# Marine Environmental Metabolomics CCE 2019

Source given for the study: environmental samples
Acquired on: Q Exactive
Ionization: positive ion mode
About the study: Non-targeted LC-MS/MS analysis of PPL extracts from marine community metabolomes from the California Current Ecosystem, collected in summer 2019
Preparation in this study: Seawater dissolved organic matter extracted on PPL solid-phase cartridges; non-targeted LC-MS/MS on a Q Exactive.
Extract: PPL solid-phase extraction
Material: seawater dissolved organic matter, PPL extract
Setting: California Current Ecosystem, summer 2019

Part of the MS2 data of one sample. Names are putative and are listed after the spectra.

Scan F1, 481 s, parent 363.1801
157.1012 36 C12H13+
197.1325 42 C15H17+ (loss of C5H10O6)
211.1121 38 C15H15O+ (loss of C5H12O5)
225.1272 38 C16H17O+ (loss of C4H10O5)
229.1221 39 C15H17O2+ (loss of C5H10O4)
239.1433 35 C17H19O+ (loss of C3H8O5)
243.1376 36
257.1538 44 C17H21O2+ (loss of C3H6O4)
271.1336 36 C17H19O3+ (loss of C3H8O3)
271.1676 39
285.1490 57 C18H21O3+ (loss of C2H6O3)
299.1649 56 C19H23O3+ (loss of CH2O2 + H2O)
303.1596 51 C18H23O4+ (loss of C2H4O2)
317.1754 55 C19H25O4+ (loss of CH2O2)
327.1593 45 C20H23O4+ (loss of 2 H2O)
331.1548 35 C19H23O5+ (loss of CH4O)
345.1700 78 C20H25O5+ (loss of H2O)
363.1809 100 C20H27O6+ (precursor)
Scan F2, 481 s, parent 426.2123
101.0601 100 C5H9O2+
229.1216 8
243.1376 9
253.1230 9
271.1328 10
285.1489 11 C18H21O3+ (loss of C3H11NO5)
289.1439 10 C17H21O4+ (loss of C4H11NO4)
299.1279 13 C18H19O4+ (loss of C3H13NO4)
313.1435 14 C19H21O4+ (loss of C2H11NO4)
317.1380 12
331.1540 18 C19H23O5+ (loss of C2H9NO3)
345.1690 9
349.1643 12
359.1485 15
363.1801 11
377.1592 23
391.1724 22
409.1854 17
Scan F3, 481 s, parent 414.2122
96.0812 100
227.1070 31 C15H15O2+ (loss of C5H17NO6)
231.1376 25
241.1231 32
245.1167 35
259.1339 38
287.1287 45 C17H19O4+ (loss of C3H13NO4)
291.1604 25 C17H23O4+ (loss of C3H9NO4)
301.1442 44 C18H21O4+ (loss of C2H11NO4)
305.1398 38 C17H21O5+ (loss of C3H11NO3)
319.1549 65 C18H23O5+ (loss of C2H9NO3)
333.1350 28 C18H21O6+ (loss of C2H11NO2)
337.1657 58 C18H25O6+ (loss of C2H7NO2)
347.1500 50 C19H23O6+ (loss of CH9NO2)
351.1819 26 C19H27O6+ (loss of CH5NO2)
365.1597 71 C19H25O7+ (loss of CH7NO)
379.1765 54 C20H27O7+ (loss of H2O + NH3)
397.1887 31
Scan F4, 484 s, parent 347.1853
171.1169 24 C13H15+ (loss of C7H12O5)
187.1122 23 C13H15O+ (loss of C7H12O4)
199.1118 26 C14H15O+ (loss of C6H12O4)
213.1274 26 C15H17O+ (loss of C5H10O4)
227.1072 24 C15H15O2+ (loss of C5H12O3)
227.1426 21
241.1223 32 C16H17O2+ (loss of C4H10O3)
241.1590 25 C17H21O+ (loss of C3H6O4)
255.1386 23 C17H19O2+ (loss of C3H8O3)
269.1199 25
269.1522 31
283.1696 42 C19H23O2+ (loss of CH2O2 + H2O)
287.1290 29 C17H19O4+ (loss of C3H8O)
287.1648 32 C18H23O3+ (loss of C2H4O2)
301.1806 42 C19H25O3+ (loss of CH2O2)
311.1647 22 C20H23O3+ (loss of 2 H2O)
329.1754 67 C20H25O4+ (loss of H2O)
347.1860 100 C20H27O5+ (precursor)
Scan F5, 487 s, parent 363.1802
145.1014 35 C11H13+
171.1168 36 C13H15+ (loss of C7H12O6)
197.1323 33 C15H17+ (loss of C5H10O6)
211.1118 34 C15H15O+ (loss of C5H12O5)
239.1434 41 C17H19O+ (loss of C3H8O5)
243.1384 44 C16H19O2+ (loss of C4H8O4)
257.1535 41 C17H21O2+ (loss of C3H6O4)
271.1335 38 C17H19O3+ (loss of C3H8O3)
271.1672 34
285.1489 54 C18H21O3+ (loss of C2H6O3)
299.1642 42 C19H23O3+ (loss of CH2O2 + H2O)
303.1601 36 C18H23O4+ (loss of C2H4O2)
317.1747 33
327.1593 33 C20H23O4+ (loss of 2 H2O)
331.1545 48 C19H23O5+ (loss of CH4O)
345.1700 72 C20H25O5+ (loss of H2O)
345.2066 33
363.1801 100 C20H27O6+ (precursor)
Scan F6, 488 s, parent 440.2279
257.1171 33
271.1334 33
285.1491 50
299.1644 37 C19H23O3+ (loss of C3H11NO5)
313.1437 57 C19H21O4+ (loss of C3H13NO4)
317.1750 34 C19H25O4+ (loss of C3H9NO4)
327.1595 52 C20H23O4+ (loss of C2H11NO4)
331.1540 41 C19H23O5+ (loss of C3H11NO3)
345.1701 81 C20H25O5+ (loss of C2H9NO3)
359.1856 44 C21H27O5+ (loss of CH7NO3)
363.1831 42
373.1650 67 C21H25O6+ (loss of CH9NO2)
377.1991 47
387.1773 40
391.1284 35
391.1795 72
405.1925 100 C22H29O7+ (loss of H2O + NH3)
423.2083 68
Scan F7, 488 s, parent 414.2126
217.1221 36 C14H17O2+ (loss of C6H15NO6)
227.1084 32 C15H15O2+ (loss of C5H17NO6)
241.1232 32
245.1174 42
259.1331 47
287.1283 70 C17H19O4+ (loss of C3H13NO4)
291.1598 32 C17H23O4+ (loss of C3H9NO4)
301.1440 48 C18H21O4+ (loss of C2H11NO4)
305.1386 64 C17H21O5+ (loss of C3H11NO3)
315.1223 32
319.1542 83 C18H23O5+ (loss of C2H9NO3)
333.1325 36
337.1643 56
347.1495 73 C19H23O6+ (loss of CH9NO2)
365.1208 37
365.1600 100 C19H25O7+ (loss of CH7NO)
379.1757 72 C20H27O7+ (loss of H2O + NH3)
397.1900 43
Scan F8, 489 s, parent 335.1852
119.0858 25 C9H11+
157.1011 26 C12H13+ (loss of C7H14O5)
159.1171 28 C12H15+ (loss of C7H12O5)
171.1166 28 C13H15+ (loss of C6H12O5)
173.0963 25 C12H13O+ (loss of C7H14O4)
185.1326 26 C14H17+ (loss of C5H10O5)
187.1119 24 C13H15O+ (loss of C6H12O4)
215.1073 32 C14H15O2+ (loss of C5H12O3)
215.1427 25
229.1220 28
257.1173 31 C16H17O3+ (loss of C3H10O2)
257.1541 33 C17H21O2+ (loss of C2H6O3)
271.1697 33 C18H23O2+ (loss of CH2O2 + H2O)
275.1282 31 C16H19O4+ (loss of C3H8O)
289.1436 25 C17H21O4+ (loss of C2H6O)
289.1801 29 C18H25O3+ (loss of CH2O2)
317.1754 44 C19H25O4+ (loss of H2O)
335.1849 100 C19H27O5+ (precursor)
Scan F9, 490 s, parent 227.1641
81.0705 25 C6H9+ (loss of C7H14O3)
91.0548 18 C7H7+ (loss of C6H16O3)
93.0704 17 C7H9+ (loss of C6H14O3)
95.0860 17 C7H11+ (loss of C6H12O3)
97.0653 21 C6H9O+ (loss of C7H14O2)
107.0859 25 C8H11+ (loss of C5H12O3)
111.0808 15 C7H11O+ (loss of C6H12O2)
121.1014 15 C9H13+ (loss of C4H10O3)
125.0963 25 C8H13O+ (loss of C5H10O2)
131.0857 25 C10H11+ (loss of C3H12O3)
133.1013 100 C10H13+ (loss of C3H10O3)
145.1012 12 C11H13+ (loss of C2H10O3)
149.1326 20 C11H17+ (loss of C2H6O3)
163.1482 18 C12H19+ (loss of CH2O2 + H2O)
167.1067 27 C10H15O2+ (loss of C3H8O)
173.1326 82 C13H17+ (loss of 3 H2O)
191.1431 35 C13H19O+ (loss of 2 H2O)
209.1536 79 C13H21O2+ (loss of H2O)
Scan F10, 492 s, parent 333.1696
157.1013 30 C12H13+ (loss of C7H12O5)
171.1169 34 C13H15+ (loss of C6H10O5)
185.1324 31 C14H17+ (loss of C5H8O5)
213.1271 35
227.1076 31 C15H15O2+ (loss of C4H10O3)
227.1427 39
241.1225 36 C16H17O2+ (loss of C3H8O3)
245.1535 31 C16H21O2+ (loss of C3H4O3)
255.1382 48 C17H19O2+ (loss of C2H6O3)
269.1542 38 C18H21O2+ (loss of CH2O2 + H2O)
273.1489 46 C17H21O3+ (loss of C2H4O2)
277.2346 35
287.1646 55 C18H23O3+ (loss of CH2O2)
295.2463 31
301.1454 33 C18H21O4+ (loss of CH4O)
315.1593 52 C19H23O4+ (loss of H2O)
315.1954 30
333.1707 100 C19H25O5+ (precursor)
Scan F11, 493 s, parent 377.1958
119.0860 43 C9H11+
157.1013 40 C12H13+
171.1171 43 C13H15+
211.1122 40 C15H15O+ (loss of C6H14O5)
239.1070 38
257.1540 40 C17H21O2+ (loss of C4H8O4)
271.1333 46 C17H19O3+ (loss of C4H10O3)
285.1490 48 C18H21O3+ (loss of C3H8O3)
299.1283 40 C18H19O4+ (loss of C3H10O2)
299.1642 70 C19H23O3+ (loss of C2H6O3)
313.1803 53 C20H25O3+ (loss of CH2O2 + H2O)
317.1383 48 C18H21O5+ (loss of C3H8O)
317.1761 39 C19H25O4+ (loss of C2H4O2)
327.1598 37 C20H23O4+ (loss of CH6O2)
331.1907 40 C20H27O4+ (loss of CH2O2)
341.1753 40 C21H25O4+ (loss of 2 H2O)
359.1861 70 C21H27O5+ (loss of H2O)
377.1960 100 C21H29O6+ (precursor)
Scan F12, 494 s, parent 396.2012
241.1229 43
255.1383 41 C17H19O2+ (loss of C3H11NO5)
259.1331 42 C16H19O3+ (loss of C4H11NO4)
273.1490 45 C17H21O3+ (loss of C3H9NO4)
283.1331 35 C18H19O3+ (loss of C2H11NO4)
287.1282 40 C17H19O4+ (loss of C3H11NO3)
287.1640 45
301.1436 67 C18H21O4+ (loss of C2H9NO3)
315.1589 44
315.1957 35
319.1544 59 C18H23O5+ (loss of C2H7NO2)
329.1384 45 C19H21O5+ (loss of CH9NO2)
333.1698 100 C19H25O5+ (loss of CH5NO2)
347.1494 74 C19H23O6+ (loss of CH7NO)
361.1638 94
361.2020 68
379.1746 84
379.2190 36

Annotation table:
F1 (363.1801): Likely formula C20H26O6 ([M+H]+, ion C20H27O6+).
F2 (426.2123): Likely formula C21H28O8 ([M+NH4]+, ion C21H32NO8+).
F3 (414.2122): The ion is C20H32NO8+.
F4 (347.1853): The ion is C20H27O5+.
F5 (363.1802): The ion is C20H27O6+.
F6 (440.2279): Likely formula C22H30O8 ([M+NH4]+, ion C22H34NO8+).
F7 (414.2126): Likely formula C20H28O8 ([M+NH4]+, ion C20H32NO8+).
F8 (335.1852): The ion is C19H27O5+.
F9 (227.1641): The ion is C13H23O3+.
F10 (333.1696): The ion is C19H25O5+.
F11 (377.1958): The ion is C21H29O6+.
F12 (396.2012): Likely formula C20H26O7 ([M+NH4]+, ion C20H30NO7+).
